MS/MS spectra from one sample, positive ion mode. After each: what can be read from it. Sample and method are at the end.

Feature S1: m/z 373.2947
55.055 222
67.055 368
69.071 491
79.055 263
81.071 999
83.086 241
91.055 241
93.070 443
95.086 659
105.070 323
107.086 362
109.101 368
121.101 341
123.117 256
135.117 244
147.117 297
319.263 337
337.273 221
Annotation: Likely formula C21H40O5 ([M+H]+, ion C21H41O5+). Energy setting: 27.5.
Assigned peaks: m/z 55.055 C4H7+; m/z 67.055 C5H7+; m/z 69.071 C5H9+; m/z 79.055 C6H7+; m/z 81.071 C6H9+; m/z 83.086 C6H11+; m/z 91.055 C7H7+; m/z 93.070 C7H9+; m/z 95.086 C7H11+; m/z 105.070 C8H9+; m/z 107.086 C8H11+; m/z 109.101 C8H13+; m/z 121.101 C9H13+; m/z 123.117 C9H15+; m/z 135.117 C10H15+; m/z 147.117 C11H15+; m/z 319.263 C21H35O2+ (loss of 3 H2O)

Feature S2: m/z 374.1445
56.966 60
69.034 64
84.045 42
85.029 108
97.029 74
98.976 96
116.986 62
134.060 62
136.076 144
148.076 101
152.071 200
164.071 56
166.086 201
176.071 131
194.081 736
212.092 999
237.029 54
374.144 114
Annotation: The ion is C16H24NO9+. Energy setting: 27.5.
Assigned peaks: m/z 69.034 C4H5O+; m/z 84.045 C4H6NO+; m/z 85.029 C4H5O2+; m/z 97.029 C5H5O2+; m/z 134.060 C8H8NO+; m/z 136.076 C8H10NO+; m/z 148.076 C9H10NO+; m/z 152.071 C8H10NO2+; m/z 164.071 C9H10NO2+; m/z 166.086 C9H12NO2+; m/z 176.071 C10H10NO2+ (loss of C6H14O7); m/z 194.081 C10H12NO3+ (loss of C6H12O6); m/z 212.092 C10H14NO4+ (loss of C6H10O5); m/z 374.144 precursor

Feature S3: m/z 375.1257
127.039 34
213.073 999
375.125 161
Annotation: Likely formula C14H24O10 ([M+Na]+, ion C14H24NaO10+). Energy setting: 27.5.
Assigned peaks: m/z 213.073 C8H14NaO5+ (loss of C6H10O5); m/z 375.125 precursor

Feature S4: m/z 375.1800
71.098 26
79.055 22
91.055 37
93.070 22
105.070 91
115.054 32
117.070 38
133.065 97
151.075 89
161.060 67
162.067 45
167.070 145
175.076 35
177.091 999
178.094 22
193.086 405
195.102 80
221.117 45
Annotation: The ion is C21H27O6+. Energy setting: 27.5.
Assigned peaks: m/z 105.070 C8H9+; m/z 133.065 C9H9O+; m/z 151.075 C9H11O2+; m/z 161.060 C10H9O2+; m/z 167.070 C9H11O3+; m/z 177.091 C11H13O2+ (loss of C10H14O4); m/z 193.086 C11H13O3+ (loss of C10H14O3); m/z 195.102 C11H15O3+ (loss of C10H12O3); m/z 221.117 C13H17O3+ (loss of C8H10O3)

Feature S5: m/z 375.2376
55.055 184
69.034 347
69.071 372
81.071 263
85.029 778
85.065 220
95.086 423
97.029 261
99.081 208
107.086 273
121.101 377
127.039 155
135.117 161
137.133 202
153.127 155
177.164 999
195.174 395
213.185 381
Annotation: The ion is C19H35O7+. Energy setting: 27.5.
Assigned peaks: m/z 55.055 C4H7+; m/z 69.034 C4H5O+; m/z 69.071 C5H9+; m/z 81.071 C6H9+; m/z 85.029 C4H5O2+; m/z 85.065 C5H9O+; m/z 95.086 C7H11+; m/z 97.029 C5H5O2+; m/z 99.081 C6H11O+; m/z 107.086 C8H11+; m/z 121.101 C9H13+; m/z 127.039 C6H7O3+; m/z 135.117 C10H15+; m/z 137.133 C10H17+; m/z 153.127 C10H17O+; m/z 177.164 C13H21+ (loss of C6H14O7); m/z 195.174 C13H23O+ (loss of C6H12O6); m/z 213.185 C13H25O2+ (loss of C6H10O5)

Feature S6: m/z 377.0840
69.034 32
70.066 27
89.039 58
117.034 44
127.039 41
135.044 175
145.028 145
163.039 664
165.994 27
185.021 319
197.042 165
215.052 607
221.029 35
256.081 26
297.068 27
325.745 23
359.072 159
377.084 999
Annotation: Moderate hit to Chlorogenic Acid, C1(OC(=O)C=Cc2ccc(O)c(O)c2)CC(O)(C(=O)O)CC(O)C1O; C16H18O9 as [M+Na]+. The formula is firmer than the structure. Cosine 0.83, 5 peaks. Energy setting: 27.5.
Assigned peaks: m/z 163.039 C9H7O3+; m/z 185.021 C9H6NaO3+ (loss of C7H12O6); m/z 197.042 C7H10NaO5+ (loss of C9H8O4); m/z 215.052 C7H12NaO6+ (loss of C9H6O3); m/z 377.084 precursor

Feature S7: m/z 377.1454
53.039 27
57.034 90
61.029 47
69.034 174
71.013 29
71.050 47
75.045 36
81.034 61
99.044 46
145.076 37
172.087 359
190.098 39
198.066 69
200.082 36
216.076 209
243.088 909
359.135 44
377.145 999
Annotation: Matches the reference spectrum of Riboflavin. Formula C17H20N4O6, ion [M+H]+, structure C(C(O)C(O)C(O)CO)n1c2nc(=O)[nH]c(=O)c-2nc2cc(C)c(C)cc21. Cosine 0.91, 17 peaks. Energy setting: 27.5.
Assigned peaks: m/z 53.039 C4H5+; m/z 57.034 C3H5O+; m/z 61.029 C2H5O2+; m/z 69.034 C4H5O+; m/z 71.013 C3H3O2+; m/z 71.050 C4H7O+; m/z 75.045 C3H7O2+; m/z 81.034 C5H5O+; m/z 99.044 C5H7O2+; m/z 172.087 C10H10N3+; m/z 190.098 C10H12N3O+ (loss of C7H9NO5); m/z 198.066 C11H8N3O+ (loss of C6H13NO5); m/z 200.082 C11H10N3O+ (loss of C6H11NO5); m/z 216.076 C11H10N3O2+ (loss of C6H11NO4); m/z 243.088 C12H11N4O2+ (*n1c2nc(=O)[nH]c(=O)c-2nc2cc(C)c(C)cc21); m/z 359.135 C17H19N4O5+ (loss of H2O); m/z 377.145 precursor

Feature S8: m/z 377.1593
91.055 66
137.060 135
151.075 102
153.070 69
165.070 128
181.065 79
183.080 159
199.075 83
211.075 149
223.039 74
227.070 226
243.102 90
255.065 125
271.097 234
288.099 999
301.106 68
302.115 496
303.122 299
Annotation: Likely formula C20H24O7 ([M+H]+, ion C20H25O7+). Energy setting: 27.5.
Assigned peaks: m/z 91.055 C7H7+; m/z 137.060 C8H9O2+; m/z 151.075 C9H11O2+; m/z 153.070 C12H9+; m/z 165.070 C13H9+; m/z 181.065 C13H9O+ (loss of C7H16O6); m/z 183.080 C13H11O+ (loss of C7H14O6); m/z 199.075 C13H11O2+ (loss of C7H14O5); m/z 211.075 C14H11O2+ (loss of C6H14O5); m/z 227.070 C14H11O3+ (loss of C6H14O4); m/z 243.102 C15H15O3+ (loss of C5H10O4); m/z 271.097 C16H15O4+ (loss of C4H10O3); m/z 288.099 C16H16O5+•; m/z 302.115 C17H18O5+•; m/z 303.122 C17H19O5+ (loss of C3H6O2)

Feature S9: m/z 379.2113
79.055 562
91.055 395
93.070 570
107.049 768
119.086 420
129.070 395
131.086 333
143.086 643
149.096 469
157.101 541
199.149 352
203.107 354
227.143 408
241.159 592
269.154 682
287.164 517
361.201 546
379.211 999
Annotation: The ion is C21H31O6+. Energy setting: 27.5.
Assigned peaks: m/z 79.055 C6H7+; m/z 91.055 C7H7+; m/z 93.070 C7H9+; m/z 107.049 C7H7O+; m/z 119.086 C9H11+; m/z 129.070 C10H9+; m/z 131.086 C10H11+; m/z 143.086 C11H11+; m/z 149.096 C10H13O+; m/z 157.101 C12H13+; m/z 199.149 C15H19+ (loss of C6H12O6); m/z 203.107 C13H15O2+ (loss of C8H16O4); m/z 227.143 C16H19O+ (loss of C5H12O5); m/z 241.159 C17H21O+ (loss of C4H10O5); m/z 269.154 C18H21O2+ (loss of C3H10O4); m/z 287.164 C18H23O3+ (loss of C3H8O3); m/z 361.201 C21H29O5+ (loss of H2O); m/z 379.211 precursor

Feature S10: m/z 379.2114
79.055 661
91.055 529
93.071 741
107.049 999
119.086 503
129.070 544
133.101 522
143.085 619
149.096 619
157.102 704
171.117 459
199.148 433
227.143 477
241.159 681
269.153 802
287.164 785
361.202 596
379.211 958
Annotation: The ion is C21H31O6+. Energy setting: 27.5.
Assigned peaks: m/z 79.055 C6H7+; m/z 91.055 C7H7+; m/z 93.071 C7H9+; m/z 107.049 C7H7O+; m/z 119.086 C9H11+; m/z 129.070 C10H9+; m/z 133.101 C10H13+; m/z 143.085 C11H11+; m/z 149.096 C10H13O+; m/z 157.102 C12H13+; m/z 171.117 C13H15+; m/z 199.148 C15H19+ (loss of C6H12O6); m/z 227.143 C16H19O+ (loss of C5H12O5); m/z 241.159 C17H21O+ (loss of C4H10O5); m/z 269.153 C18H21O2+ (loss of C3H10O4); m/z 287.164 C18H23O3+ (loss of C3H8O3); m/z 361.202 C21H29O5+ (loss of H2O); m/z 379.211 precursor

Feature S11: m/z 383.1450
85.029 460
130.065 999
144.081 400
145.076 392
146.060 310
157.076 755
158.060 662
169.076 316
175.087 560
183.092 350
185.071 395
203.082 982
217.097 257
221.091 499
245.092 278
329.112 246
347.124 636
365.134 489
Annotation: Likely formula C17H22N2O8 ([M+H]+, ion C17H23N2O8+). Energy setting: 27.5.
Assigned peaks: m/z 85.029 C4H5O2+; m/z 130.065 C9H8N+; m/z 144.081 C10H10N+; m/z 145.076 C9H9N2+; m/z 146.060 C9H8NO+; m/z 157.076 C10H9N2+; m/z 158.060 C10H8NO+; m/z 169.076 C11H9N2+; m/z 175.087 C10H11N2O+; m/z 183.092 C12H11N2+; m/z 185.071 C11H9N2O+ (loss of C6H14O7); m/z 203.082 C11H11N2O2+ (loss of C6H12O6); m/z 217.097 C12H13N2O2+ (loss of C5H10O6); m/z 221.091 C11H13N2O3+ (loss of C6H10O5); m/z 245.092 C13H13N2O3+ (loss of C4H10O5); m/z 347.124 C17H19N2O6+ (loss of 2 H2O); m/z 365.134 C17H21N2O7+ (loss of H2O)

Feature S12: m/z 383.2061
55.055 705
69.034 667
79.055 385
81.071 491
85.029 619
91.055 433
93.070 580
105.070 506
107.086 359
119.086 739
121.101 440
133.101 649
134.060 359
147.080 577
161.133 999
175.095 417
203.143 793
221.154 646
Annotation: Likely formula C20H30O7 ([M+H]+, ion C20H31O7+). Energy setting: 27.5.
Possible structures for C20H30O7 [M+H]+ (probability): 0.26 CC1(C)CC2C3=CC(=O)CC3(C)C(OC3OC(CO)C(O)C(O)C3O)C2C1; 0.14 C=C(C)C1C=C2C(=CC(OC3OC(CO)C(O)C(O)C3O)C(O)C2C)CC1; 0.60 other
Assigned peaks: m/z 55.055 C4H7+; m/z 69.034 C4H5O+; m/z 79.055 C6H7+; m/z 81.071 C6H9+; m/z 85.029 C4H5O2+; m/z 91.055 C7H7+; m/z 93.070 C7H9+; m/z 105.070 C8H9+; m/z 107.086 C8H11+; m/z 119.086 C9H11+; m/z 121.101 C9H13+; m/z 133.101 C10H13+; m/z 147.080 C10H11O+; m/z 161.133 C12H17+; m/z 203.143 C14H19O+ (loss of C6H12O6); m/z 221.154 C14H21O2+ (loss of C6H10O5)

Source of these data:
Species named by the depositors: Triadica sebifera
MS platform: Q Exactive
Study: Reference metabolome of Triadica sebifera, several tissues, redundant spectra removed
